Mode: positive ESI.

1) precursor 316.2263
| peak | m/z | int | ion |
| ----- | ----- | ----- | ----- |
| 1 | 299.200 | 155 | C20H27O2+ |
| 2 | 281.188 | 43 |  |
| 3 | 269.189 | 37 |  |
| 4 | 254.198 | 115 |  |
| 5 | 253.195 | 999 | C19H25+ |
| 6 | 239.143 | 34 |  |
| 7 | 212.151 | 33 |  |
| 8 | 211.148 | 363 | C16H19+ |
| 9 | 197.132 | 78 | C15H17+ |
| 10 | 188.115 | 50 |  |
| 11 | 187.111 | 195 | C13H15O+ |
| 12 | 173.132 | 47 | C13H17+ |
| 13 | 159.117 | 106 | C12H15+ |
| 14 | 155.085 | 76 | C12H11+ |
| 15 | 147.080 | 34 |  |
| 16 | 133.101 | 60 | C10H13+ |
| 17 | 107.085 | 42 | C8H11+ |
| 18 | 95.085 | 46 | C7H11+ |
Interpretation: Ion formula C20H30NO2+; adduct and structure open. tR 10.7 min.

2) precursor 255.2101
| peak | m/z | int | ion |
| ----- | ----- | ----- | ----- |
| 1 | 255.210 | 999 | C19H27+ (precursor) |
| 2 | 213.164 | 109 | C16H21+ |
| 3 | 199.148 | 298 | C15H19+ |
| 4 | 185.132 | 199 | C14H17+ |
| 5 | 173.132 | 390 | C13H17+ |
| 6 | 171.116 | 100 | C13H15+ |
| 7 | 161.132 | 117 | C12H17+ |
| 8 | 159.117 | 458 | C12H15+ |
| 9 | 147.117 | 232 | C11H15+ |
| 10 | 145.101 | 208 | C11H13+ |
| 11 | 133.101 | 159 | C10H13+ |
| 12 | 131.085 | 281 | C10H11+ |
| 13 | 123.117 | 141 | C9H15+ |
| 14 | 109.101 | 239 | C8H13+ |
| 15 | 107.085 | 110 | C8H11+ |
| 16 | 97.101 | 150 | C7H13+ |
| 17 | 95.085 | 220 | C7H11+ |
| 18 | 81.070 | 189 | C6H9+ |
Interpretation: Ion formula C19H27+; adduct and structure open. tR 10.7 min.

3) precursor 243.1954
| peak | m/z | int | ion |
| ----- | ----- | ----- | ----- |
| 1 | 189.163 | 554 | C14H21+ |
| 2 | 161.132 | 269 | C12H17+ |
| 3 | 147.117 | 336 | C11H15+ |
| 4 | 133.101 | 406 | C10H13+ |
| 5 | 123.116 | 561 | C9H15+ |
| 6 | 121.101 | 280 | C9H13+ |
| 7 | 119.086 | 364 | C9H11+ |
| 8 | 109.101 | 872 | C8H13+ |
| 9 | 99.080 | 311 | C6H11O+ |
| 10 | 97.101 | 287 | C7H13+ |
| 11 | 95.085 | 952 | C7H11+ |
| 12 | 93.070 | 361 | C7H9+ |
| 13 | 83.085 | 281 | C6H11+ |
| 14 | 81.070 | 807 | C6H9+ |
| 15 | 71.086 | 999 | C5H11+ |
| 16 | 69.070 | 310 | C5H9+ |
| 17 | 67.054 | 550 | C5H7+ |
| 18 | 55.054 | 272 | C4H7+ |
Interpretation: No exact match. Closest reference: FA 18:2;O ([M+H]+ 297.2424), shifted by -54.0470 (-C4H6). (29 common, 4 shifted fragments) So [M+H]+ of C14H26O3. The link is tentative. tR 10.7 min.

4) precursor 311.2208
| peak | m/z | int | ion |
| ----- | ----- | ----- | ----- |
| 1 | 293.211 | 792 | C18H29O3+ |
| 2 | 275.200 | 589 | C18H27O2+ |
| 3 | 251.179 | 359 |  |
| 4 | 151.111 | 369 | C10H15O+ |
| 5 | 151.075 | 415 | C9H11O2+ |
| 6 | 149.096 | 503 | C10H13O+ |
| 7 | 145.101 | 404 | C11H13+ |
| 8 | 137.096 | 827 | C9H13O+ |
| 9 | 133.101 | 436 | C10H13+ |
| 10 | 121.101 | 401 | C9H13+ |
| 11 | 119.086 | 436 | C9H11+ |
| 12 | 109.101 | 557 | C8H13+ |
| 13 | 107.085 | 382 | C8H11+ |
| 14 | 95.085 | 999 | C7H11+ |
| 15 | 93.070 | 511 | C7H9+ |
| 16 | 81.070 | 620 | C6H9+ |
| 17 | 67.054 | 446 | C5H7+ |
| 18 | 57.070 | 364 | C4H9+ |
Interpretation: Ion formula C18H31O4+; adduct and structure open. tR 10.7 min.

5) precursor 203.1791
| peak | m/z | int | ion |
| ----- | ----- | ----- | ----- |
| 1 | 203.179 | 999 | C15H23+ (precursor) |
| 2 | 161.133 | 199 | C12H17+ |
| 3 | 157.049 | 65 |  |
| 4 | 147.117 | 757 | C11H15+ |
| 5 | 139.112 | 179 |  |
| 6 | 133.101 | 461 | C10H13+ |
| 7 | 123.117 | 147 | C9H15+ |
| 8 | 121.101 | 372 | C9H13+ |
| 9 | 119.085 | 597 | C9H11+ |
| 10 | 109.101 | 259 | C8H13+ |
| 11 | 107.086 | 200 | C8H11+ |
| 12 | 105.070 | 473 | C8H9+ |
| 13 | 97.101 | 64 | C7H13+ |
| 14 | 95.085 | 355 | C7H11+ |
| 15 | 93.070 | 189 | C7H9+ |
| 16 | 81.070 | 404 | C6H9+ |
| 17 | 79.054 | 61 | C6H7+ |
| 18 | 69.070 | 105 | C5H9+ |
Interpretation: Ion formula C15H23+; adduct and structure open. tR 10.7 min.

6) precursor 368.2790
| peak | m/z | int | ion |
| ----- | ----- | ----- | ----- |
| 1 | 334.245 | 157 |  |
| 2 | 333.241 | 999 | C21H33O3+ |
| 3 | 277.180 | 489 |  |
| 4 | 275.200 | 175 | C18H27O2+ |
| 5 | 274.224 | 108 |  |
| 6 | 273.221 | 813 | C19H29O+ |
| 7 | 257.190 | 131 | C18H25O+ |
| 8 | 255.210 | 328 | C19H27+ |
| 9 | 217.158 | 373 |  |
| 10 | 173.132 | 163 | C13H17+ |
| 11 | 147.117 | 138 | C11H15+ |
| 12 | 133.101 | 183 | C10H13+ |
| 13 | 121.101 | 112 | C9H13+ |
| 14 | 109.101 | 139 | C8H13+ |
| 15 | 107.085 | 151 | C8H11+ |
| 16 | 95.085 | 145 | C7H11+ |
| 17 | 93.070 | 122 | C7H9+ |
| 18 | 81.070 | 142 | C6H9+ |
Interpretation: Likely formula C21H34O4 ([M+NH4]+, ion C21H38NO4+). tR 10.7 min.

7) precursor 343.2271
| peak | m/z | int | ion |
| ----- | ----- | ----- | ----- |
| 1 | 283.205 | 328 | C20H27O+ |
| 2 | 255.211 | 589 | C19H27+ |
| 3 | 227.179 | 999 | C17H23+ |
| 4 | 225.163 | 214 | C17H21+ |
| 5 | 199.148 | 236 | C15H19+ |
| 6 | 189.127 | 299 | C13H17O+ |
| 7 | 187.148 | 240 | C14H19+ |
| 8 | 185.132 | 420 | C14H17+ |
| 9 | 173.132 | 604 | C13H17+ |
| 10 | 161.132 | 224 | C12H17+ |
| 11 | 159.117 | 476 | C12H15+ |
| 12 | 145.101 | 258 | C11H13+ |
| 13 | 133.101 | 596 | C10H13+ |
| 14 | 131.085 | 223 | C10H11+ |
| 15 | 109.101 | 383 | C8H13+ |
| 16 | 95.085 | 404 | C7H11+ |
| 17 | 81.070 | 275 | C6H9+ |
| 18 | 75.026 | 522 |  |
Interpretation: Ion formula C22H31O3+; adduct and structure open. tR 10.8 min.

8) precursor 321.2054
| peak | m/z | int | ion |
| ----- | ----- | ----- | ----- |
| 1 | 285.185 | 505 | C19H25O2+ |
| 2 | 257.190 | 503 | C18H25O+ |
| 3 | 241.195 | 387 |  |
| 4 | 173.133 | 373 | C13H17+ |
| 5 | 171.117 | 382 | C13H15+ |
| 6 | 159.117 | 490 | C12H15+ |
| 7 | 149.096 | 425 | C10H13O+ |
| 8 | 147.117 | 399 | C11H15+ |
| 9 | 135.117 | 396 | C10H15+ |
| 10 | 133.101 | 504 | C10H13+ |
| 11 | 121.101 | 656 | C9H13+ |
| 12 | 119.085 | 467 | C9H11+ |
| 13 | 109.101 | 782 | C8H13+ |
| 14 | 107.086 | 821 | C8H11+ |
| 15 | 105.070 | 390 | C8H9+ |
| 16 | 95.085 | 999 | C7H11+ |
| 17 | 93.070 | 659 | C7H9+ |
| 18 | 81.070 | 462 | C6H9+ |
Interpretation: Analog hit: a known compound | C=C1CCC2C(C)(C(=O)O)CCCC2(C)C1CCC(=CCO)CO | [M+H-H2O]+ | delta +1.9793 | +O -CH2. 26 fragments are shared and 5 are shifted. That gives C19H29O4+. Treat the relationship as a lead only. tR 10.8 min.

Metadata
The study covers: Bacteria, Fungi
Instrument: Q Exactive Plus
Extract: 50% methanol soak
Material: wood shavings extract
Method: reverse phase LC-MS/MS, Q Exactive Plus
Data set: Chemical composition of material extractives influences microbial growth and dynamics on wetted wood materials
Tags: metabolomics, built environment, wood
MassIVE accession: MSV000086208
